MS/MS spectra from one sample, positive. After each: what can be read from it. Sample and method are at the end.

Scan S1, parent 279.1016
95.0855:3 206.0724:3[C15H10O+•] 218.0727:2 221.0961:27[C16H13O+] 223.1116:3[C16H15O+] 234.0675:5[C16H10O2+•] 236.0832:2 249.0909:29[C17H13O2+] 264.0782:3 279.1015:100[precursor]
Identity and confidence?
Ion formula C18H15O3+; adduct and structure open. (p = 1.00). Eluted at 224 s.

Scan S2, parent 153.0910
79.0544:100[C6H7+] 81.0700:31[C6H9+] 93.0699:43[C7H9+] 107.0855:89[C8H11+] 111.0804:76[C7H11O+] 111.9683:46 125.0961:75[C8H13O+] 129.9790:26 135.0803:56[C9H11O+] 153.0911:62[precursor]
Annotation?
Ion formula C9H13O2+; adduct and structure open. (p = 1.00). Eluted at 311 s.

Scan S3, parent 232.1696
86.0602:9[C4H8NO+] 91.0545:2[C7H7+] 98.0600:20[C5H8NO+] 100.0756:2[C5H10NO+] 110.0712:12 119.0855:30[C9H11+] 126.0913:20[C7H12NO+] 147.1167:2[C11H15+] 232.1696:100[precursor]
Best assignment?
Ion formula C15H22NO+; adduct and structure open. Likely class: Benzene and substituted derivatives. (p = 1.00). Eluted at 312 s.

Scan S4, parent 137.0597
67.0545:29[C5H7+] 79.0544:26[C6H7+] 81.0700:100[C6H9+] 91.0542:34[C7H7+] 93.0699:18[C7H9+] 95.0489:9[C6H7O+] 95.0856:30 109.0648:95[C7H9O+] 119.0493:16[C8H7O+] 137.0592:41[precursor]
Best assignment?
Ion formula C8H9O2+; adduct and structure open. (p = 1.00). Eluted at 292 s.

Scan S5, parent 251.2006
67.0546:47[C5H7+] 81.0700:83[C6H9+] 93.0699:91[C7H9+] 95.0855:72[C7H11+] 107.0856:71[C8H11+] 109.1013:53[C8H13+] 121.1010:48[C9H13+] 135.0803:35[C9H11O+] 191.1796:62[C14H23+] 251.2009:100[precursor]
Which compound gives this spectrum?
Ion C16H27O2+, likely [M+H]+ of C16H26O2; structure open. Likely class: Fatty Acyls. (p = 0.70). Eluted at 287 s.

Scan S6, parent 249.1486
81.0701:22[C6H9+] 93.0699:25[C7H9+] 119.0858:30[C9H11+] 121.1012:24[C9H13+] 133.1014:32[C10H13+] 147.0804:63[C10H11O+] 161.1324:28[C12H17+] 189.1277:26[C13H17O+] 203.1432:26[C14H19O+] 249.1477:100[precursor]
Which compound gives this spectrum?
Ion formula C15H21O3+; adduct and structure open. (p = 1.00). Eluted at 265 s.

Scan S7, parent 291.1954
71.0494:22[C4H7O+] 81.0700:23[C6H9+] 93.0699:20[C7H9+] 109.0648:39[C7H9O+] 123.0804:100[C8H11O+] 137.0961:25[C9H13O+] 149.0961:46[C10H13O+] 163.1116:27[C11H15O+] 273.1847:29[C18H25O2+] 291.1948:97[precursor]
Identity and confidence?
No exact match. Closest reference: FA 18:3;O2 ([M+H-H2O]+ 293.2111), shifted by -2.0157 (-H2). Ion formula C18H27O3+. The link is tentative. Eluted at 241 s.

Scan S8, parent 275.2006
93.0699:41[C7H9+] 95.0855:27[C7H11+] 105.0700:27[C8H9+] 107.0855:33[C8H11+] 119.0855:33[C9H11+] 121.1012:43[C9H13+] 133.1013:33[C10H13+] 135.1167:78[C10H15+] 147.1168:37[C11H15+] 275.2005:100[precursor]
Best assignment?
Ion formula C18H27O2+; adduct and structure open. Likely class: Fatty Acyls. (p = 1.00). Eluted at 295 s.

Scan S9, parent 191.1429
95.0855:11[C7H11+] 107.0855:24[C8H11+] 121.1012:22[C9H13+] 131.0854:17[C10H11+] 133.1011:24[C10H13+] 135.1166:15[C10H15+] 145.1011:15[C11H13+] 149.1325:14[C11H17+] 173.1325:44[C13H17+] 191.1430:100[precursor]
Best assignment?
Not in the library, but it fragments like b-Caryophyllene oxide (C=C1CCC2OC2(C)CCC2C1CC2(C)C) offset by -30.0470 = -C2H6. That gives C13H18O ([M+H]+). The formula is firmer than the structure. Eluted at 230 s.

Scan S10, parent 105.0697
53.0391:1[C4H5+] 77.0388:1[C6H5+] 79.0544:23[C6H7+] 95.0491:8 103.0542:14 105.0699:100[precursor]
What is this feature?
Ion formula C8H9+; adduct and structure open. (p = 1.00). Eluted at 304 s.

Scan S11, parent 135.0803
79.0544:23[C6H7+] 91.0542:24[C7H7+] 93.0699:17[C7H9+] 95.0491:6[C6H7O+] 105.0699:13[C8H9+] 107.0855:63[C8H11+] 109.0647:7[C7H9O+] 115.0542:5 117.0698:6[C9H9+] 135.0803:100[precursor]
What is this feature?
Ion formula C9H11O+; adduct and structure open. (p = 1.00). Eluted at 221 s.

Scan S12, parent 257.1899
131.0854:35[C10H11+] 145.1011:49[C11H13+] 157.1012:21[C12H13+] 159.1164:22[C12H15+] 169.1014:17[C13H13+] 171.1170:18[C13H15+] 183.1169:17[C14H15+] 197.1323:15[C15H17+] 239.1799:54[C18H23+] 257.1901:100[precursor]
Which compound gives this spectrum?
Ion formula C18H25O+; adduct and structure open. (p = 1.00). Eluted at 300 s.

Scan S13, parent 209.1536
93.0699:21[C7H9+] 107.0855:37[C8H11+] 121.1011:29[C9H13+] 125.0960:40[C8H13O+] 131.0855:23[C10H11+] 135.1166:21[C10H15+] 149.0959:20[C10H13O+] 163.1480:24[C12H19+] 191.1428:68[C13H19O+] 209.1533:100[precursor]
Which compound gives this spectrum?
Ion formula C13H21O2+; adduct and structure open. (p = 1.00). Eluted at 229 s.

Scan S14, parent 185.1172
55.0548:76[C4H7+] 67.0546:14[C5H7+] 69.0701:12[C5H9+] 79.0544:22[C6H7+] 81.0701:13[C6H9+] 83.0856:57[C6H11+] 93.0700:12[C7H9+] 97.1012:100[C7H13+] 107.0855:31[C8H11+] 125.0961:48[C8H13O+]
Which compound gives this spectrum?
Ion formula C10H17O3+; adduct and structure open. (p = 1.00). Eluted at 310 s.

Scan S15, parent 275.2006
91.0544:18[C7H7+] 93.0699:27[C7H9+] 105.0700:27[C8H9+] 107.0855:15[C8H11+] 119.0856:25[C9H11+] 121.1011:20[C9H13+] 133.1012:38[C10H13+] 135.1168:25[C10H15+] 147.1168:27[C11H15+] 275.2006:100[precursor]
Annotation?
Ion formula C18H27O2+; adduct and structure open. Likely class: Fatty Acyls. (p = 1.00). Eluted at 252 s.

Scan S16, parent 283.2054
81.0700:15[C6H9+] 117.0700:16[C9H9+] 119.0491:17[C8H7O+] 123.1169:57[C9H15+] 129.0700:18[C10H9+] 145.0647:54[C10H9O+] 169.1011:20[C13H13+] 183.1170:20[C14H15+] 265.1962:17 283.2066:100[precursor]
Annotation?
The ion is best explained as C20H27O+. Eluted at 285 s.

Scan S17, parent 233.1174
172.0882:15[C12H12O+•] 174.1039:12[C12H14O+•] 184.0883:10[C13H12O+•] 188.0831:49[C12H12O2+•] 189.0909:8[C12H13O2+] 200.0831:9[C13H12O2+•] 203.1065:69[C13H15O2+] 205.1222:19[C13H17O2+] 215.1068:29[C14H15O2+] 233.1173:100[precursor]
Which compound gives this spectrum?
Ion formula C14H17O3+; adduct and structure open. (p = 1.00). Eluted at 240 s.

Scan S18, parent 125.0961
55.0183:13[C3H3O+] 55.0547:86[C4H7+] 67.0546:13[C5H7+] 69.0702:20[C5H9+] 79.0544:20[C6H7+] 81.0700:35[C6H9+] 83.0493:10[C5H7O+] 97.1012:32[C7H13+] 107.0855:20[C8H11+] 125.0961:100[precursor]
Identity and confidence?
Ion formula C8H13O+; adduct and structure open. Possibly formed in the source. (p = 1.00). Eluted at 310 s.

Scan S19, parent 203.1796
81.0701:15[C6H9+] 95.0856:28[C7H11+] 105.0698:19[C8H9+] 107.0856:16[C8H11+] 109.1011:21[C8H13+] 119.0857:25[C9H11+] 133.1012:24[C10H13+] 147.1168:54[C11H15+] 161.1326:17[C12H17+] 203.1795:100[precursor]
Identity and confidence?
Ion formula C15H23+; adduct and structure open. (p = 1.00). Eluted at 263 s.

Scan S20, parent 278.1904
84.0809:9[C5H10N+] 91.0542:35[C7H7+ benzyl/tropylium] 105.0699:30[C8H9+] 117.0698:28[C9H9+] 155.0854:9[C12H11+] 191.0854:14[C15H11+] 205.1011:7[C16H13+] 218.1093:7[C17H14+•] 233.1325:37[C18H17+] 278.1903:100[precursor]
Best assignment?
Level 2: Amitriptyline | C20H23N | [M+H]+ | CN(C)CCC=C1c2ccccc2CCc2ccccc21 A positional isomer or stereoisomer could give the same spectrum. Compound class: Benzenoids > Dibenzocycloheptenes. Eluted at 266 s.

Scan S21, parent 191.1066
105.0701:39[C8H9+] 107.0852:23[C8H11+] 109.0649:39[C7H9O+] 121.0649:24[C8H9O+] 121.1013:32[C9H13+] 135.1168:30[C10H15+] 145.1011:86[C11H13+] 163.1118:42[C11H15O+] 173.0960:31[C12H13O+] 191.1066:100[precursor]
What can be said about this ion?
Ion formula C12H15O2+; adduct and structure open. (p = 1.00). Eluted at 290 s.

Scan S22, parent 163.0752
79.0544:18[C6H7+] 85.0285:35[C4H5O2+] 91.0542:23[C7H7+] 93.0699:15[C7H9+] 107.0855:66[C8H11+] 117.0698:16[C9H9+] 121.0648:18[C8H9O+] 121.1011:12 135.0803:100[C9H11O+] 163.0753:54[precursor]
Which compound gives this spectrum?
Ion formula C10H11O2+; adduct and structure open. (p = 1.00). Eluted at 222 s.

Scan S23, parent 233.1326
91.0543:49[C7H7+] 105.0699:30[C8H9+] 117.0698:21[C9H9+] 155.0854:13[C12H11+] 159.1173:6 191.0854:15[C15H11+] 205.1020:12[C16H13+] 215.1799:6 218.1091:17[C17H14+•] 233.1329:100[precursor]
Best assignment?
Ion formula C18H17+; adduct and structure open. (p = 1.00). Eluted at 266 s.

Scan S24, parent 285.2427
69.0702:80[C5H9+] 81.0701:100[C6H9+] 83.0856:69[C6H11+] 95.0855:75[C7H11+] 107.0853:77[C8H11+] 109.1013:78[C8H13+] 119.0857:64[C9H11+] 121.1008:64[C9H13+] 133.1011:74[C10H13+] 135.1169:92[C10H15+]
Which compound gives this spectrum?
Ion formula probably C17H33O3+. (p = 0.80). Eluted at 262 s.

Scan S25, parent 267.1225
57.0340:19[C3H5O+] 61.0289:16[C2H5O2+] 69.0338:49[C4H5O+] 83.0493:17[C5H7O+] 85.0285:16[C4H5O2+] 91.0390:12[C3H7O3+] 93.0699:33[C7H9+] 111.0441:13[C6H7O2+] 121.0648:100[C8H9O+] 129.0547:12[C6H9O3+]
Annotation?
Ion formula C14H19O5+; adduct and structure open. (p = 1.00). Eluted at 305 s.
Ranked candidates for C14H20O6 [M+H-H2O]+: Cc1ccc(C2OC(CO)C(O)C(C(O)CO)O2)cc1: 0.06; Cc1ccc(C2OCC(O)C(C(O)C(O)CO)O2)cc1: 0.06; not listed: 0.88

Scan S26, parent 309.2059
99.0804:100[C6H11O+] 109.0648:57[C7H9O+] 113.0598:40[C6H9O2+] 149.0962:39[C10H13O+] 251.1073:41 273.1849:44[C18H25O2+] 279.1010:87 291.1950:92[C18H27O3+] 294.0883:56 309.2049:89[precursor]
Identity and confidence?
Ion formula C18H29O4+; adduct and structure open. (p = 0.98). Eluted at 237 s.

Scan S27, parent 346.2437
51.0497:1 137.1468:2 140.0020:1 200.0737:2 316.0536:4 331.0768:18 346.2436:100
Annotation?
No annotation. Eluted at 325 s.

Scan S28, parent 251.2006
67.0545:44[C5H7+] 81.0701:84[C6H9+] 93.0699:83[C7H9+] 95.0855:81[C7H11+] 107.0854:67[C8H11+] 109.1011:48[C8H13+] 121.1010:64[C9H13+] 135.0803:38[C9H11O+] 191.1791:49[C14H23+] 251.2003:100[precursor]
What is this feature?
Ion C16H27O2+, likely [M+H]+ of C16H26O2; structure open. Likely class: Fatty Acyls. (p = 0.70). Eluted at 228 s.

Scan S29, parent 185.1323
129.0699:3[C10H9+] 142.0778:6[C11H10+•] 143.0854:11[C11H11+] 155.0854:4[C12H11+] 156.0934:5 157.1012:29[C12H13+] 170.1089:58[C13H14+•] 185.1324:100[precursor]
What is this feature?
Ion formula C14H17+; adduct and structure open. (p = 1.00). Eluted at 222 s.
Ranked candidates: Chamazulene, CCc1ccc(C)c2ccc(C)c-2c1 as [M+H]+: 0.30; CC1=CC2=C(C)C3(CC3)C(C)C(O)C2=C1 as [M+H-H2O]+: 0.04; not listed: 0.66

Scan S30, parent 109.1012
55.0547:7[C4H7+] 67.0546:100[C5H7+] 69.0702:4[C5H9+] 79.0544:7[C6H7+] 81.0336:10 81.0700:31[C6H9+] 109.1012:87[precursor]
Annotation?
Ion formula C8H13+; adduct and structure open. Possibly formed in the source. (p = 1.00). Eluted at 235 s.

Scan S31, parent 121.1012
55.0183:8 55.0547:6[C4H7+] 67.0546:10[C5H7+] 79.0544:43[C6H7+] 91.0542:27[C7H7+] 93.0699:100[C7H9+] 95.0491:16 103.0542:13 105.0699:23[C8H9+] 121.1011:76[precursor]
What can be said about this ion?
Ion formula C9H13+; adduct and structure open. (p = 1.00). Eluted at 278 s.
Ranked candidates for C9H14O [M+H-H2O]+: cyclonona-2,6-dien-1-ol, OC1C=CCCC=CCC1: 0.04; nona-3,5,7-trien-2-ol, CC=CC=CC=CC(C)O: 0.03; not listed: 0.93

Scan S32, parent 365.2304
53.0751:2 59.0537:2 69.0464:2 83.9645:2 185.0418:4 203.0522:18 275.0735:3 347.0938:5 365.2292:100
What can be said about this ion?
Not annotated. Eluted at 315 s.

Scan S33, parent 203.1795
69.0702:26[C5H9+] 81.0701:24[C6H9+] 95.0855:36[C7H11+] 105.0699:23[C8H9+] 107.0855:25[C8H11+] 109.1012:25[C8H13+] 119.0855:24[C9H11+] 133.1012:28[C10H13+] 147.1169:57[C11H15+] 203.1795:100[precursor]
Which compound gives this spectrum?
Ion formula C15H23+; adduct and structure open. (p = 1.00). Eluted at 235 s.

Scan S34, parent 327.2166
71.0495:33[C4H7O+] 81.0700:47[C6H9+] 109.0648:66[C7H9O+] 119.0854:32[C9H11+] 121.1011:40[C9H13+] 123.0804:95[C8H11O+] 149.0960:33[C10H13O+] 159.1169:27[C12H15+] 163.1118:32[C11H15O+] 291.1954:100[C18H27O3+]
What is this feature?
Ion formula C18H31O5+; adduct and structure open. (p = 0.98). Eluted at 261 s.

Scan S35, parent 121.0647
91.0543:32[C7H7+] 93.0699:100[C7H9+] 95.0491:10[C6H7O+] 121.0648:14[precursor]
What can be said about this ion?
Ion formula C8H9O+; adduct and structure open. Likely class: Benzene and substituted derivatives. (p = 1.00). Eluted at 306 s.

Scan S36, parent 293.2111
69.0702:41[C5H9+] 81.0700:48[C6H9+] 83.0857:40[C6H11+] 95.0855:36[C7H11+] 97.0648:75[C6H9O+] 121.1011:51[C9H13+] 135.1168:37[C10H15+] 145.1014:40[C11H13+] 275.2003:49[C18H27O2+] 293.2104:100[precursor]
Which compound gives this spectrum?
Ion formula C18H29O3+; adduct and structure open. Likely class: Fatty Acyls. (p = 1.00). Eluted at 243 s.

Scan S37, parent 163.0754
81.0701:4[C6H9+] 93.0699:6[C7H9+] 95.0855:4 105.0335:100[C7H5O+] 107.0855:11[C8H11+] 121.1011:8 163.0753:23[precursor]
Which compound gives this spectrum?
Ion formula C10H11O2+; adduct and structure open. (p = 1.00). Eluted at 256 s.

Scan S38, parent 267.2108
81.0702:8[C6H9+] 95.0856:12[C7H11+] 109.1011:7[C8H13+] 169.1013:11[C13H13+] 183.1168:11[C14H15+] 185.1328:6[C14H17+] 197.1319:11[C15H17+] 211.1485:26[C16H19+] 225.1639:18[C17H21+] 267.2108:100[precursor]
Annotation?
Ion formula C20H27+; adduct and structure open. (p = 1.00). Eluted at 322 s.

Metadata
Source given for the study: environmental samples
MS platform: Q Exactive
Study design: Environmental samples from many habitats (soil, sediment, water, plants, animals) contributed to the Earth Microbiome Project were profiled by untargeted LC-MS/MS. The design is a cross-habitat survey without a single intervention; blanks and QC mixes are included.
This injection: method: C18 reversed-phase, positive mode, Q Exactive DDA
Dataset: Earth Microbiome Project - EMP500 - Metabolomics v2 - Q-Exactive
